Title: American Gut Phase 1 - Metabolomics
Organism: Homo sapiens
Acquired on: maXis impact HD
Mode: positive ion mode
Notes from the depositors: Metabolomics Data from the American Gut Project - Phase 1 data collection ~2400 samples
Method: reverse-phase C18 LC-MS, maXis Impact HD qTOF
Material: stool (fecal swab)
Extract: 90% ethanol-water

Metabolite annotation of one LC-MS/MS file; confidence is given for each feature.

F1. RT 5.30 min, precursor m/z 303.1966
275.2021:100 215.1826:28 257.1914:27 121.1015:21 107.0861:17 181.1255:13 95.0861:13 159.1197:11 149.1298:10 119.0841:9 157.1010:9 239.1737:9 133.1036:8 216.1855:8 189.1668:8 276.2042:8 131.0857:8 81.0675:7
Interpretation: Ion formula C19H27O3+; adduct and structure open. Confidence 0.96.
Peak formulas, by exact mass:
  95.0861 C7H11+
  107.0861 C8H11+
  121.1015 C9H13+
  131.0857 C10H11+
  257.1914 C18H25O+
  275.2021 C18H27O2+

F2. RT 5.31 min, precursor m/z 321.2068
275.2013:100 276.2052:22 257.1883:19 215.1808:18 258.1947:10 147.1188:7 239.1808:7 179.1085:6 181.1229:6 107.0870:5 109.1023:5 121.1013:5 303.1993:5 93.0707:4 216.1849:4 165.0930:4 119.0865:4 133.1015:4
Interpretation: Likely formula C19H28O4 ([M+H]+, ion C19H29O4+). Confidence 0.95.
Peak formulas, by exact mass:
  93.0707 C7H9+
  107.0870 C8H11+
  109.1023 C8H13+
  121.1013 C9H13+
  179.1085 C11H15O2+
  181.1229 C11H17O2+
  215.1808 C16H23+
  239.1808 C18H23+
  275.2013 C18H27O2+

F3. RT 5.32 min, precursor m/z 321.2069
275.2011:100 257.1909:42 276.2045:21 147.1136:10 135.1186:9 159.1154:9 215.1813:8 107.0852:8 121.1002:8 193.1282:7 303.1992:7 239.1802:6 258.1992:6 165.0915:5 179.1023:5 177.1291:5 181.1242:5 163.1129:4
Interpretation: Likely formula C19H28O4 ([M+H]+, ion C19H29O4+). Confidence 0.93.
Peak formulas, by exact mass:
  107.0852 C8H11+
  163.1129 C11H15O+
  165.0915 C10H13O2+
  177.1291 C12H17O+
  181.1242 C11H17O2+
  215.1813 C16H23+
  239.1802 C18H23+
  257.1909 C18H25O+
  275.2011 C18H27O2+

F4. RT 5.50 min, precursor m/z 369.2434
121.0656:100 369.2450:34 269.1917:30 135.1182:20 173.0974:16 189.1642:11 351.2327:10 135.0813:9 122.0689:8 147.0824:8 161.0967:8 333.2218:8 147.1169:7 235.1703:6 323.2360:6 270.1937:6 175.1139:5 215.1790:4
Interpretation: Ion formula C24H33O3+; adduct and structure open. Confidence 1.00.
Peak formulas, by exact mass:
  121.0656 C8H9O+
  135.0813 C9H11O+
  135.1182 C10H15+
  147.1169 C11H15+
  161.0967 C11H13O+
  173.0974 C12H13O+
  189.1642 C14H21+
  235.1703 C15H23O2+
  269.1917 C19H25O+
  333.2218 C24H29O+
  351.2327 C24H31O2+
  369.2450 C24H33O3+ (precursor)

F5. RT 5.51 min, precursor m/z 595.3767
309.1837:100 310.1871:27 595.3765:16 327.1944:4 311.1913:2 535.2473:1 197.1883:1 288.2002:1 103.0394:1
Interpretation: Ion formula C38H52NaO4+; adduct and structure open. Confidence 0.96.
Peak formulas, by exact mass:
  309.1837 C19H26NaO2+
  595.3765 C38H52NaO4+ (precursor)

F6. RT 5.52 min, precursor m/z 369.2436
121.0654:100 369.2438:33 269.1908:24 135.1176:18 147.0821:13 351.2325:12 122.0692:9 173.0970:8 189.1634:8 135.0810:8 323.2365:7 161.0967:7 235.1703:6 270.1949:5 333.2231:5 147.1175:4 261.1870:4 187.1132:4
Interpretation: Ion formula C24H33O3+; adduct and structure open. Class: Steroids and steroid derivatives. Confidence 1.00.
Peak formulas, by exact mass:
  121.0654 C8H9O+
  135.0810 C9H11O+
  135.1176 C10H15+
  147.0821 C10H11O+
  147.1175 C11H15+
  161.0967 C11H13O+
  173.0970 C12H13O+
  235.1703 C15H23O2+
  269.1908 C19H25O+
  333.2231 C24H29O+
  351.2325 C24H31O2+
  369.2438 C24H33O3+ (precursor)

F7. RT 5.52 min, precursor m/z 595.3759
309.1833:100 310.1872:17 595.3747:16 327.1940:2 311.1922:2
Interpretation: Ion formula C38H52NaO4+; adduct and structure open. Confidence 0.96.
Peak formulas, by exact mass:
  309.1833 C19H26NaO2+
  595.3747 C38H52NaO4+ (precursor)

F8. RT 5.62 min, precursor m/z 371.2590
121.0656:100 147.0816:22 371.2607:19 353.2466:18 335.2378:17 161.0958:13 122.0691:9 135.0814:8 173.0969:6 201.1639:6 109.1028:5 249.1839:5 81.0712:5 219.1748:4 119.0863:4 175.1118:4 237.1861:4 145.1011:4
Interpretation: Ion formula C24H35O3+; adduct and structure open. Confidence 1.00.
Peak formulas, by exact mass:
  81.0712 C6H9+
  109.1028 C8H13+
  119.0863 C9H11+
  121.0656 C8H9O+
  135.0814 C9H11O+
  147.0816 C10H11O+
  173.0969 C12H13O+
  175.1118 C12H15O+
  201.1639 C15H21+
  219.1748 C15H23O+
  335.2378 C24H31O+
  371.2607 C24H35O3+ (precursor)

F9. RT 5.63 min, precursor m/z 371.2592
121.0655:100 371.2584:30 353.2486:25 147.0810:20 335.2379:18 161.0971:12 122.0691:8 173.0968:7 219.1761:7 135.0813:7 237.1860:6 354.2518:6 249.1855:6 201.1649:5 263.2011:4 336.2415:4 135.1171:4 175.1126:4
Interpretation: Ion formula C24H35O3+; adduct and structure open. Confidence 1.00.
Peak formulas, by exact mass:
  121.0655 C8H9O+
  135.0813 C9H11O+
  147.0810 C10H11O+
  161.0971 C11H13O+
  173.0968 C12H13O+
  201.1649 C15H21+
  219.1761 C15H23O+
  237.1860 C15H25O2+
  249.1855 C16H25O2+
  263.2011 C17H27O2+
  335.2379 C24H31O+
  353.2486 C24H33O2+
  371.2584 C24H35O3+ (precursor)

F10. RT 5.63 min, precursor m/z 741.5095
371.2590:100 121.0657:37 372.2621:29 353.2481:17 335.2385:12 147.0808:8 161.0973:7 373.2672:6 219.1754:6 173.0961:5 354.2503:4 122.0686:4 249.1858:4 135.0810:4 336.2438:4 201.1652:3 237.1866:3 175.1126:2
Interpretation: Ion formula C48H69O6+; adduct and structure open. Confidence 0.99.
Peak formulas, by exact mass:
  121.0657 C8H9O+
  135.0810 C9H11O+
  147.0808 C10H11O+
  161.0973 C11H13O+
  173.0961 C12H13O+
  219.1754 C15H23O+
  249.1858 C16H25O2+
  335.2385 C24H31O+
  353.2481 C24H33O2+
  371.2590 C24H35O3+

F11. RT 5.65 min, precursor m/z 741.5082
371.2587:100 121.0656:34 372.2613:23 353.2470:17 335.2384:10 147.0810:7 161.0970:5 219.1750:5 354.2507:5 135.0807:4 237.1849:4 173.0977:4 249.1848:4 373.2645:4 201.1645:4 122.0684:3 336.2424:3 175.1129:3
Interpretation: Ion formula C48H69O6+; adduct and structure open. Class: Steroids and steroid derivatives. Confidence 0.99.
Peak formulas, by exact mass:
  121.0656 C8H9O+
  135.0807 C9H11O+
  147.0810 C10H11O+
  161.0970 C11H13O+
  173.0977 C12H13O+
  219.1750 C15H23O+
  335.2384 C24H31O+
  371.2587 C24H35O3+

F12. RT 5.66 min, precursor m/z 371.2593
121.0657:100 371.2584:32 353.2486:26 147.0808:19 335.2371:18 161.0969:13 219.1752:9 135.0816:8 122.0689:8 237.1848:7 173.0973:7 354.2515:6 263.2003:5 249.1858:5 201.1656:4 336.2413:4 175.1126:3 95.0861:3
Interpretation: Ion formula C24H35O3+; adduct and structure open. Confidence 1.00.
Peak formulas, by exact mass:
  121.0657 C8H9O+
  135.0816 C9H11O+
  147.0808 C10H11O+
  161.0969 C11H13O+
  173.0973 C12H13O+
  201.1656 C15H21+
  219.1752 C15H23O+
  249.1858 C16H25O2+
  353.2486 C24H33O2+
  371.2584 C24H35O3+ (precursor)
